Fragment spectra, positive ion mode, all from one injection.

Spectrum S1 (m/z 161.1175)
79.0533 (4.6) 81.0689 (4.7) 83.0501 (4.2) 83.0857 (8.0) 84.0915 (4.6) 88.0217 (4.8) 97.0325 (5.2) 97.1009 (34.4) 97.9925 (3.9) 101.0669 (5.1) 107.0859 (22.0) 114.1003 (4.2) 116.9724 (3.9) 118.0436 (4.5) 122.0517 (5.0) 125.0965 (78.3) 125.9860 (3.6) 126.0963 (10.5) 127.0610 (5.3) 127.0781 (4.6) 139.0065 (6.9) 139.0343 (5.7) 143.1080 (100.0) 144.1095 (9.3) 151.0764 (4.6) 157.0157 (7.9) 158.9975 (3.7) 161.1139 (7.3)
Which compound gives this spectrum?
Ion C8H17O3+, likely [M+H]+ of C8H16O3; structure open. RT 2.8 min.
Possible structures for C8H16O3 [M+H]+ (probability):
- 3-Hydroxyoctanoic acid, CCCCCC(O)CC(=O)O, p=0.26
- 8-Hydroxyoctanoic acid, O=C(O)CCCCCCCO, p=0.18
- 7-Hydroxyoctanoic acid, CC(O)CCCCCC(=O)O, p=0.10
- other, p=0.46
Peak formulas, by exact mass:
- 79.0533 C6H7+ (loss of C2H10O3)
- 81.0689 C6H9+ (loss of C2H8O3)
- 83.0501 C5H7O+ (loss of C3H10O2)
- 83.0857 C6H11+ (loss of C2H6O3)
- 97.1009 C7H13+ (loss of CH2O2 + H2O)
- 107.0859 C8H11+ (loss of 3 H2O)
- 125.0965 C8H13O+ (loss of 2 H2O)
- 143.1080 C8H15O2+ (loss of H2O)

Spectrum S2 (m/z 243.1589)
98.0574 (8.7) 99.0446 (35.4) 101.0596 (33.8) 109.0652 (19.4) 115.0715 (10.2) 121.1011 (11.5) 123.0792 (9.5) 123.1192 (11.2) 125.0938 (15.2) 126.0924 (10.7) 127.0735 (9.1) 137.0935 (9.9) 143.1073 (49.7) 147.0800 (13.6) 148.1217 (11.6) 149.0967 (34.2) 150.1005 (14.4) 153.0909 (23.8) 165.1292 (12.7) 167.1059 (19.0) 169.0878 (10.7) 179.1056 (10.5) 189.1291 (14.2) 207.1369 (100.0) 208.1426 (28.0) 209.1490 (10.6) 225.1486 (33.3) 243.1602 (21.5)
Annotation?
Ion C13H23O4+, likely [M+H]+ of C13H22O4; structure open. RT 2.6 min.
Peak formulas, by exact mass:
- 99.0446 C5H7O2+
- 101.0596 C5H9O2+
- 109.0652 C7H9O+
- 121.1011 C9H13+
- 123.0792 C8H11O+
- 143.1073 C8H15O2+
- 147.0800 C10H11O+ (loss of C3H12O3)
- 149.0967 C10H13O+ (loss of C3H10O3)
- 153.0909 C9H13O2+ (loss of C4H10O2)
- 167.1059 C10H15O2+ (loss of C3H8O2)
- 179.1056 C11H15O2+ (loss of C2H8O2)
- 189.1291 C13H17O+ (loss of 3 H2O)
- 207.1369 C13H19O2+ (loss of 2 H2O)
- 225.1486 C13H21O3+ (loss of H2O)
- 243.1602 C13H23O4+ precursor

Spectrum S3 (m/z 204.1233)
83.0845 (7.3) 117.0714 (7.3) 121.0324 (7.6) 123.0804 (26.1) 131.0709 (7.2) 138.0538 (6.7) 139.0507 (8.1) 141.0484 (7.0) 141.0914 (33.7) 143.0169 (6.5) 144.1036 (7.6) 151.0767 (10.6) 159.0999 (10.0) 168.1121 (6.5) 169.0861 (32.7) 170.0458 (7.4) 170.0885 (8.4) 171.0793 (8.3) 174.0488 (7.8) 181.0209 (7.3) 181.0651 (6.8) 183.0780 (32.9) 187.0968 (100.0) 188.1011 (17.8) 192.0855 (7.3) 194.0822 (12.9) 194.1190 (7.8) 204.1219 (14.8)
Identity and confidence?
Ion formula C9H18NO4+; adduct and structure open. RT 2.5 min.
Peak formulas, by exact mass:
- 83.0845 C6H11+
- 123.0804 C8H11O+ (loss of CH7NO3)
- 131.0709 C6H11O3+ (loss of C3H7NO)
- 138.0538 C7H8NO2+ (loss of C2H10O2)
- 141.0914 C8H13O2+ (loss of CH5NO2)
- 151.0767 C9H11O2+ (loss of 2 H2O + NH3)
- 169.0861 C9H13O3+ (loss of H2O + NH3)
- 187.0968 C9H15O4+ (loss of NH3)
- 204.1219 C9H18NO4+ precursor

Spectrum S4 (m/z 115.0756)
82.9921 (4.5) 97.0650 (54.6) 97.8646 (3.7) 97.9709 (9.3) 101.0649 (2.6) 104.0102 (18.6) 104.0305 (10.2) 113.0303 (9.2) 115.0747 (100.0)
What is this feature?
Ion C6H11O2+, likely [M+H]+ of C6H10O2; structure open. RT 2.0 min.
Possible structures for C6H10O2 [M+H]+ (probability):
- Gamma-Caprolactone, CCC1CCC(=O)O1, p=0.15
- other, p=0.85
Peak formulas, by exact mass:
- 97.0650 C6H9O+ (loss of H2O)
- 115.0747 C6H11O2+ precursor

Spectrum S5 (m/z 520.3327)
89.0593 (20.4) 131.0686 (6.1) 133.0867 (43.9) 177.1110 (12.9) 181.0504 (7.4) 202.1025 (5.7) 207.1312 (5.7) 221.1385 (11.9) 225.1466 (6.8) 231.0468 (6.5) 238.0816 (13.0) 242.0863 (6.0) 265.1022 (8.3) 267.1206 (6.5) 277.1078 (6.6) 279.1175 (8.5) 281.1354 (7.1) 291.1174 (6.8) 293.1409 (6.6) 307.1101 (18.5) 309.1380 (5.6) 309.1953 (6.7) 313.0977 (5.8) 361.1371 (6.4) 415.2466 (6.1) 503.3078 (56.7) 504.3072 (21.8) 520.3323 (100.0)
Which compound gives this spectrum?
C22H46O12, seen as [M+NH4]+; assigned to undecaethylene glycol, OCCOCCOCCOCCOCCOCCOCCOCCOCCOCCOCCO. RT 2.8 min.
Possible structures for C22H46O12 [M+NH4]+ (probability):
- undecaethylene glycol, OCCOCCOCCOCCOCCOCCOCCOCCOCCOCCOCCO, p=1.00
- other, p=0.00
Peak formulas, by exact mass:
- 89.0593 C4H9O2+ (piece *CCOCCO)
- 133.0867 C6H13O3+ (piece *CCOCCOCCO)
- 177.1110 C8H17O4+ (piece *CCOCCOCCOCCO)
- 181.0504 C9H9O4+
- 221.1385 C10H21O5+ (piece *CCOCCOCCOCCOCCO)
- 225.1466 C13H21O3+
- 242.0863 C7H16NO8+
- 267.1206 C14H19O5+
- 277.1078 C15H17O5+
- 503.3078 C22H47O12+ (loss of NH3)
- 520.3323 C22H50NO12+ precursor

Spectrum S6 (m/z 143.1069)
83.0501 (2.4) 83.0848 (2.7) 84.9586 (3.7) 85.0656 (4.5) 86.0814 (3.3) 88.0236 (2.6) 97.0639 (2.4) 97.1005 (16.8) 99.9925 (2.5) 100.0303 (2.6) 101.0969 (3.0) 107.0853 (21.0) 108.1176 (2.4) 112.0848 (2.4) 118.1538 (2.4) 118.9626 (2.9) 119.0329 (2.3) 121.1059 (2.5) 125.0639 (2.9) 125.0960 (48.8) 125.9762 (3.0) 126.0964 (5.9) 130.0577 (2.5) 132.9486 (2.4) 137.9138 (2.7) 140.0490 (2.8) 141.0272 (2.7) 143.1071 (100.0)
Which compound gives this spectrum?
Ion formula C8H15O2+; adduct and structure open. RT 1.9 min.
Possible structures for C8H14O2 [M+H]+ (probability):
- CCCC1CCCC(=O)O1, p=0.19
- 4,6-dimethyloxepan-2-one, CC1COC(=O)CC(C)C1, p=0.14
- gamma-Octanolactone, CCCCC1CCC(=O)O1, p=0.06
- other, p=0.61
Peak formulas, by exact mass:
- 83.0501 C5H7O+ (loss of C3H8O)
- 83.0848 C6H11+ (loss of C2H4O2)
- 85.0656 C5H9O+ (loss of C3H6O)
- 97.0639 C6H9O+ (loss of C2H6O)
- 97.1005 C7H13+ (loss of CH2O2)
- 101.0969 C6H13O+ (loss of C2H2O)
- 107.0853 C8H11+ (loss of 2 H2O)
- 125.0960 C8H13O+ (loss of H2O)
- 143.1071 C8H15O2+ precursor

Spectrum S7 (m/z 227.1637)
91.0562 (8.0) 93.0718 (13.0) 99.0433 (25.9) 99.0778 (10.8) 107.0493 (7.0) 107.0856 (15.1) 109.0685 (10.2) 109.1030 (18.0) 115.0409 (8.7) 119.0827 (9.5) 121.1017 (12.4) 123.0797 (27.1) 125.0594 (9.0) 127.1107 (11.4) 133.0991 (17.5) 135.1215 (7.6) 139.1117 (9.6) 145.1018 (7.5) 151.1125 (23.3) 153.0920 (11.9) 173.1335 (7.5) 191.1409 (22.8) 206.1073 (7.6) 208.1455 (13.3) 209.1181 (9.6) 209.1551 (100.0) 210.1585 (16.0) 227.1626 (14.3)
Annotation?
Ion formula C13H23O3+; adduct and structure open. RT 2.8 min.
Peak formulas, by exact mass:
- 99.0433 C5H7O2+
- 107.0493 C7H7O+
- 107.0856 C8H11+
- 121.1017 C9H13+
- 123.0797 C8H11O+
- 125.0594 C7H9O2+
- 127.1107 C8H15O+
- 139.1117 C9H15O+ (loss of C4H8O2)
- 145.1018 C11H13+ (loss of C2H10O3)
- 151.1125 C10H15O+ (loss of C3H8O2)
- 153.0920 C9H13O2+ (loss of C4H10O)
- 173.1335 C13H17+ (loss of 3 H2O)
- 209.1551 C13H21O2+ (loss of H2O)
- 227.1626 C13H23O3+ precursor

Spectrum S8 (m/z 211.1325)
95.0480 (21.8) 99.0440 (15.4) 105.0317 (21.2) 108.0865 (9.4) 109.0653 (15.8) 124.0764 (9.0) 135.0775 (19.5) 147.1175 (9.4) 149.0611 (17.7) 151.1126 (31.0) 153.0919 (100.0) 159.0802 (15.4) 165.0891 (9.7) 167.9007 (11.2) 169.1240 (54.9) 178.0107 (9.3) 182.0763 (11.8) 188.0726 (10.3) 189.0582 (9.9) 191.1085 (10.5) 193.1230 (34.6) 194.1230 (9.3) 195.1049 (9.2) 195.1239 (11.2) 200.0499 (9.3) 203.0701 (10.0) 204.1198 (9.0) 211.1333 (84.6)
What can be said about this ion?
Ion formula probably C12H19O3+. RT 2.4 min.
Peak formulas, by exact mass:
- 95.0480 C6H7O+
- 99.0440 C5H7O2+
- 109.0653 C7H9O+
- 147.1175 C11H15+ (loss of CH2O2 + H2O)
- 149.0611 C9H9O2+ (loss of C3H10O)
- 151.1126 C10H15O+ (loss of C2H4O2)
- 153.0919 C9H13O2+ (loss of C3H6O)
- 159.0802 C11H11O+ (loss of CH8O2)
- 169.1240 C10H17O2+ (loss of C2H2O)
- 193.1230 C12H17O2+ (loss of H2O)
- 211.1333 C12H19O3+ precursor

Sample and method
Organism: Homo sapiens
MS platform: maXis (Bruker Daltonics maXis series)
Study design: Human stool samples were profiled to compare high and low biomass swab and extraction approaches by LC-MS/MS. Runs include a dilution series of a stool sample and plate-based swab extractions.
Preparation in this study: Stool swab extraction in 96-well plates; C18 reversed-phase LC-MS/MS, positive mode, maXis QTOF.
Material: human stool
Data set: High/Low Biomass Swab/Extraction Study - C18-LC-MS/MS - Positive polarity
Tags: HighBiomass, LowBiomass
